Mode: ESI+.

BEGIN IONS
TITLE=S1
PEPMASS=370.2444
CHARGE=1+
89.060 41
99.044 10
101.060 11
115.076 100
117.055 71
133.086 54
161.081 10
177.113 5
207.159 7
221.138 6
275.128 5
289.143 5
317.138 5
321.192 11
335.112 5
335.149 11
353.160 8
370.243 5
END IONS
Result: C16H36NO8+; most likely C16H32O8 as [M+NH4]+. No structure assigned. tR 318 s.
Peak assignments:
- 370.243 = C16H36NO8+ (precursor)
- 321.192 = C15H29O7+ loss of CH7NO
- 221.138 = C10H21O5+
- 207.159 = C10H23O4+
- 177.113 = C8H17O4+
- 161.081 = C7H13O4+
- 133.086 = C6H13O3+
- 117.055 = C5H9O3+
- 115.076 = C6H11O2+
- 101.060 = C5H9O2+
- 99.044 = C5H7O2+
- 89.060 = C4H9O2+

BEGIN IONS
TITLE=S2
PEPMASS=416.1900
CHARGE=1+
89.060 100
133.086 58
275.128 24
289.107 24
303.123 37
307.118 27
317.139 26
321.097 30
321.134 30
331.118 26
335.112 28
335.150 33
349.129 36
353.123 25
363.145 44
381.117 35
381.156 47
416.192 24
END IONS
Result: C19H30NO9+; most likely C19H26O9 as [M+NH4]+. No structure assigned. tR 289 s.
Peak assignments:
- 416.192 = C19H30NO9+ (precursor)
- 381.156 = C19H25O8+ loss of H2O + NH3
- 363.145 = C19H23O7+ loss of 2 H2O + NH3
- 353.123 = C17H21O8+ loss of C2H9NO
- 349.129 = C18H21O7+ loss of CH9NO2
- 335.150 = C18H23O6+ loss of CH7NO3
- 335.112 = C17H19O7+ loss of C2H11NO2
- 331.118 = C18H19O6+ loss of CH11NO3
- 321.134 = C17H21O6+ loss of C2H9NO3
- 321.097 = C16H17O7+ loss of C3H13NO2
- 317.139 = C18H21O5+ loss of CH9NO4
- 307.118 = C16H19O6+
- 303.123 = C17H19O5+
- 289.107 = C16H17O5+
- 275.128 = C16H19O4+
- 133.086 = C6H13O3+
- 89.060 = C4H9O2+

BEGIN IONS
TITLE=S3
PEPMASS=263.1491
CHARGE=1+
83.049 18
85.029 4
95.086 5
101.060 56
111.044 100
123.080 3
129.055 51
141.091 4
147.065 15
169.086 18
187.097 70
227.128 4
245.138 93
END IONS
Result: Ion formula C12H23O6+; adduct and structure open. tR 277 s.
Peak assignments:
- 245.138 = C12H21O5+ loss of H2O
- 187.097 = C9H15O4+ loss of C3H8O2
- 169.086 = C9H13O3+ loss of C3H10O3
- 147.065 = C6H11O4+
- 141.091 = C8H13O2+
- 129.055 = C6H9O3+
- 111.044 = C6H7O2+
- 101.060 = C5H9O2+
- 95.086 = C7H11+
- 83.049 = C5H7O+

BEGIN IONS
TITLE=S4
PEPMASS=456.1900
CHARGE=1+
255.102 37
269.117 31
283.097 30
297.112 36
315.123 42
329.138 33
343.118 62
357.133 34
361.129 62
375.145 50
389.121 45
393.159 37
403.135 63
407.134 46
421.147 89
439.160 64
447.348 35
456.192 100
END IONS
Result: Unassigned. tR 299 s.

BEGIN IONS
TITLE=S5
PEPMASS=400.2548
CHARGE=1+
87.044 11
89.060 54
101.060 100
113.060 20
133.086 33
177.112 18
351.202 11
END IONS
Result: C17H38NO9+; most likely C17H34O9 as [M+NH4]+. No structure assigned. tR 297 s.
Peak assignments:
- 351.202 = C16H31O8+ loss of CH7NO
- 177.112 = C8H17O4+
- 133.086 = C6H13O3+
- 113.060 = C6H9O2+
- 101.060 = C5H9O2+
- 89.060 = C4H9O2+
- 87.044 = C4H7O2+

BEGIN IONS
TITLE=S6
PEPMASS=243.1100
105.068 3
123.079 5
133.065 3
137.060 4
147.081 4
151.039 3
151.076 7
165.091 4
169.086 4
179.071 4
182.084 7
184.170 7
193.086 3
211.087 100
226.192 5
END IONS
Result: Unassigned. tR 287 s.

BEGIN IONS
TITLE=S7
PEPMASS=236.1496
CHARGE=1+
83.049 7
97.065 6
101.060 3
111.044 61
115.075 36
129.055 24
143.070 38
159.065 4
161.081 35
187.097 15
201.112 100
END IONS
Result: Ion formula C10H22NO5+; adduct and structure open. tR 302 s.
Peak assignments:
- 201.112 = C10H17O4+ loss of H2O + NH3
- 187.097 = C9H15O4+ loss of CH7NO
- 161.081 = C7H13O4+ loss of C3H9NO
- 143.070 = C7H11O3+ loss of C3H11NO2
- 129.055 = C6H9O3+
- 115.075 = C6H11O2+
- 111.044 = C6H7O2+
- 97.065 = C6H9O+
- 83.049 = C5H7O+

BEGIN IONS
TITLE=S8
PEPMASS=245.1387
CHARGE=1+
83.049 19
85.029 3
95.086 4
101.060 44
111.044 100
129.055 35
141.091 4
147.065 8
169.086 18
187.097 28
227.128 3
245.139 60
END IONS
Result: Ion formula C12H21O5+; adduct and structure open. tR 287 s.
Peak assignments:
- 245.139 = C12H21O5+ (precursor)
- 187.097 = C9H15O4+ loss of C3H6O
- 169.086 = C9H13O3+ loss of C3H8O2
- 147.065 = C6H11O4+ loss of C6H10O
- 129.055 = C6H9O3+
- 111.044 = C6H7O2+
- 101.060 = C5H9O2+
- 95.086 = C7H11+
- 83.049 = C5H7O+

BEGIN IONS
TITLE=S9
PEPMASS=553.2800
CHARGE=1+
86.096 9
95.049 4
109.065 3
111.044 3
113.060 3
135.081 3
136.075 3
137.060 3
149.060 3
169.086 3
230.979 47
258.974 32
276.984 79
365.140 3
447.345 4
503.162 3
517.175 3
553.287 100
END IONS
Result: Not annotated. tR 299 s.

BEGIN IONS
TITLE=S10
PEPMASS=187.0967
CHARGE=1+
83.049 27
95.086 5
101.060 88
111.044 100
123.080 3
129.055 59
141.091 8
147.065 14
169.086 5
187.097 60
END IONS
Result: Ion formula C9H15O4+; adduct and structure open. May be an in-source fragment. tR 301 s.
Peak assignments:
- 187.097 = C9H15O4+ (precursor)
- 169.086 = C9H13O3+ loss of H2O
- 147.065 = C6H11O4+ loss of C3H4
- 141.091 = C8H13O2+ loss of CH2O2
- 129.055 = C6H9O3+ loss of C3H6O
- 111.044 = C6H7O2+ loss of C3H8O2
- 101.060 = C5H9O2+ loss of C4H6O2
- 95.086 = C7H11+ loss of C2H4O4
- 83.049 = C5H7O+

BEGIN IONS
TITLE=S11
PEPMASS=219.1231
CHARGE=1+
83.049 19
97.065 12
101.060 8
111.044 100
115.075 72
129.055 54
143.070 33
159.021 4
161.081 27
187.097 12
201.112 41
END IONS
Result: C10H19O5+; most likely C10H18O5 as [M+H]+. No structure assigned. tR 303 s.
Peak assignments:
- 201.112 = C10H17O4+ loss of H2O
- 187.097 = C9H15O4+ loss of CH4O
- 161.081 = C7H13O4+ loss of C3H6O
- 143.070 = C7H11O3+ loss of C3H8O2
- 129.055 = C6H9O3+ loss of C4H10O2
- 115.075 = C6H11O2+
- 111.044 = C6H7O2+
- 101.060 = C5H9O2+
- 97.065 = C6H9O+
- 83.049 = C5H7O+
Ranked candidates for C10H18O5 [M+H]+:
- 0.13 6-O-(3-hydroxypropyl) 1-O-methyl hexanedioate, COC(=O)CCCCC(=O)OCCCO
- 0.10 7-(3-hydroxypropoxy)-7-oxoheptanoic acid, O=C(O)CCCCCC(=O)OCCCO (in silico)
- 0.04 7-(2-methoxyethoxy)-7-oxoheptanoic acid, COCCOC(=O)CCCCCC(=O)O
- 0.73 not listed

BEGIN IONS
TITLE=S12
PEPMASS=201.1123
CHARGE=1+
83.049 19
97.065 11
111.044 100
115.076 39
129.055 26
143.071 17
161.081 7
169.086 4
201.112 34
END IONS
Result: Ion formula C10H17O4+; adduct and structure open. May be an in-source fragment. tR 313 s.
Peak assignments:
- 201.112 = C10H17O4+ (precursor)
- 169.086 = C9H13O3+ loss of CH4O
- 161.081 = C7H13O4+ loss of C3H4
- 143.071 = C7H11O3+ loss of C3H6O
- 129.055 = C6H9O3+ loss of C4H8O
- 115.076 = C6H11O2+ loss of C4H6O2
- 111.044 = C6H7O2+ loss of C4H10O2
- 97.065 = C6H9O+
- 83.049 = C5H7O+

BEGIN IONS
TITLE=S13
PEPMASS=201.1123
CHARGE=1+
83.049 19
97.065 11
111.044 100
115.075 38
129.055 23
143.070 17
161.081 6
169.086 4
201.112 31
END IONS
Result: Ion formula C10H17O4+; adduct and structure open. May be an in-source fragment. tR 300 s.
Peak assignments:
- 201.112 = C10H17O4+ (precursor)
- 161.081 = C7H13O4+ loss of C3H4
- 143.070 = C7H11O3+ loss of C3H6O
- 129.055 = C6H9O3+ loss of C4H8O
- 115.075 = C6H11O2+ loss of C4H6O2
- 111.044 = C6H7O2+ loss of C4H10O2
- 97.065 = C6H9O+
- 83.049 = C5H7O+

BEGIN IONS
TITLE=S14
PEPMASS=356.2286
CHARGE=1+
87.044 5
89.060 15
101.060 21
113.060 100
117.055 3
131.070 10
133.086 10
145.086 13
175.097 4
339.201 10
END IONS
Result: C15H34NO8+; most likely C15H30O8 as [M+NH4]+. No structure assigned. tR 295 s.
Peak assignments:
- 339.201 = C15H31O8+ loss of NH3
- 145.086 = C7H13O3+
- 133.086 = C6H13O3+
- 131.070 = C6H11O3+
- 113.060 = C6H9O2+
- 101.060 = C5H9O2+
- 89.060 = C4H9O2+
- 87.044 = C4H7O2+

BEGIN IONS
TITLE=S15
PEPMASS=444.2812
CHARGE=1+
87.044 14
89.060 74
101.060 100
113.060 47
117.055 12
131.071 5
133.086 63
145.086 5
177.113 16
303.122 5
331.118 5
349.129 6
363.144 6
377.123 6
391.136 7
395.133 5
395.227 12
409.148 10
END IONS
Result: C19H42NO10+; most likely C19H38O10 as [M+NH4]+. No structure assigned. tR 310 s.
Peak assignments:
- 395.227 = C18H35O9+ loss of CH7NO
- 177.113 = C8H17O4+
- 145.086 = C7H13O3+
- 133.086 = C6H13O3+
- 131.071 = C6H11O3+
- 117.055 = C5H9O3+
- 113.060 = C6H9O2+
- 101.060 = C5H9O2+
- 89.060 = C4H9O2+
- 87.044 = C4H7O2+
Ranked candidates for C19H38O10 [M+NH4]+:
- 0.07 COC(=O)CCCOCCOCCOCCOCCOCCOCCOCCO (in silico)
- 0.06 CCOC(=O)CCOCCOCCOCCOCCOCCOCCOCCO
- 0.87 not listed

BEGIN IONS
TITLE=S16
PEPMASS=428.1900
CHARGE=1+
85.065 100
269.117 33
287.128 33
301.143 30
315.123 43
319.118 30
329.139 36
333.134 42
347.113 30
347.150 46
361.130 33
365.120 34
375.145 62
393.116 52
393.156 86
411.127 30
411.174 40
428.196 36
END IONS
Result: C20H30NO9+; most likely C20H26O9 as [M+NH4]+. No structure assigned. tR 282 s.
Peak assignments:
- 428.196 = C20H30NO9+ (precursor)
- 393.156 = C20H25O8+ loss of H2O + NH3
- 375.145 = C20H23O7+ loss of 2 H2O + NH3
- 361.130 = C19H21O7+ loss of CH9NO2
- 347.150 = C19H23O6+ loss of CH7NO3
- 347.113 = C18H19O7+ loss of C2H11NO2
- 333.134 = C18H21O6+ loss of C2H9NO3
- 329.139 = C19H21O5+ loss of CH9NO4
- 319.118 = C17H19O6+
- 315.123 = C18H19O5+
- 301.143 = C18H21O4+
- 287.128 = C17H19O4+
- 269.117 = C17H17O3+
- 85.065 = C5H9O+

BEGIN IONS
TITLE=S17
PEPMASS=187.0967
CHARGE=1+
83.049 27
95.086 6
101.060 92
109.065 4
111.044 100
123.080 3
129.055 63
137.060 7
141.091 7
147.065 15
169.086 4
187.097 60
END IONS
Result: Ion formula C9H15O4+; adduct and structure open. tR 277 s.
Peak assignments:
- 187.097 = C9H15O4+ (precursor)
- 169.086 = C9H13O3+ loss of H2O
- 147.065 = C6H11O4+ loss of C3H4
- 141.091 = C8H13O2+ loss of CH2O2
- 137.060 = C8H9O2+ loss of CH6O2
- 129.055 = C6H9O3+ loss of C3H6O
- 111.044 = C6H7O2+ loss of C3H8O2
- 101.060 = C5H9O2+ loss of C4H6O2
- 95.086 = C7H11+ loss of C2H4O4
- 83.049 = C5H7O+

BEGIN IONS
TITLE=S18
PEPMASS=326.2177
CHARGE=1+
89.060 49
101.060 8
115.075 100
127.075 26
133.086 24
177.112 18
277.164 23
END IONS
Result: C14H32NO7+; most likely C14H28O7 as [M+NH4]+. No structure assigned. tR 314 s.
Peak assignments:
- 277.164 = C13H25O6+ loss of CH7NO
- 177.112 = C8H17O4+
- 133.086 = C6H13O3+
- 127.075 = C7H11O2+
- 115.075 = C6H11O2+
- 101.060 = C5H9O2+
- 89.060 = C4H9O2+

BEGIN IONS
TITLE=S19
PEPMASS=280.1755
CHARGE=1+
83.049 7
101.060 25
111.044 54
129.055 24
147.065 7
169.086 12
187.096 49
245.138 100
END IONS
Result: Ion formula C12H26NO6+; adduct and structure open. tR 276 s.
Peak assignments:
- 245.138 = C12H21O5+ loss of H2O + NH3
- 187.096 = C9H15O4+ loss of C3H11NO2
- 169.086 = C9H13O3+
- 147.065 = C6H11O4+
- 129.055 = C6H9O3+
- 111.044 = C6H7O2+
- 101.060 = C5H9O2+
- 83.049 = C5H7O+

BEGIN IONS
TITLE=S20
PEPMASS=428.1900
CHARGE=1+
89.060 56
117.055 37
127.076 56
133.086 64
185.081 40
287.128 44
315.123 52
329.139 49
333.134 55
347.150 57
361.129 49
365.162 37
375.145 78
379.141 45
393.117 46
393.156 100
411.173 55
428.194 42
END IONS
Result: C20H30NO9+; most likely C20H26O9 as [M+NH4]+. No structure assigned. tR 289 s.
Peak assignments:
- 428.194 = C20H30NO9+ (precursor)
- 393.156 = C20H25O8+ loss of H2O + NH3
- 375.145 = C20H23O7+ loss of 2 H2O + NH3
- 361.129 = C19H21O7+ loss of CH9NO2
- 347.150 = C19H23O6+ loss of CH7NO3
- 333.134 = C18H21O6+ loss of C2H9NO3
- 329.139 = C19H21O5+ loss of CH9NO4
- 315.123 = C18H19O5+
- 287.128 = C17H19O4+
- 185.081 = C9H13O4+
- 133.086 = C6H13O3+
- 127.076 = C7H11O2+
- 117.055 = C5H9O3+
- 89.060 = C4H9O2+

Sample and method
Source given for the study: environmental samples
Mass spectrometer: Q Exactive
Study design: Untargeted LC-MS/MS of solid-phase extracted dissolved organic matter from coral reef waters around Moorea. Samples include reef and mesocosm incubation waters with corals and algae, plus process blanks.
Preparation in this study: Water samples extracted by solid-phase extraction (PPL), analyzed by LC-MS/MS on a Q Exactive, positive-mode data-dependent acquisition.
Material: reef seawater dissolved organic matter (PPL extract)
Extract: solid-phase extraction (PPL)
Setting: coral reef, Moorea
Project: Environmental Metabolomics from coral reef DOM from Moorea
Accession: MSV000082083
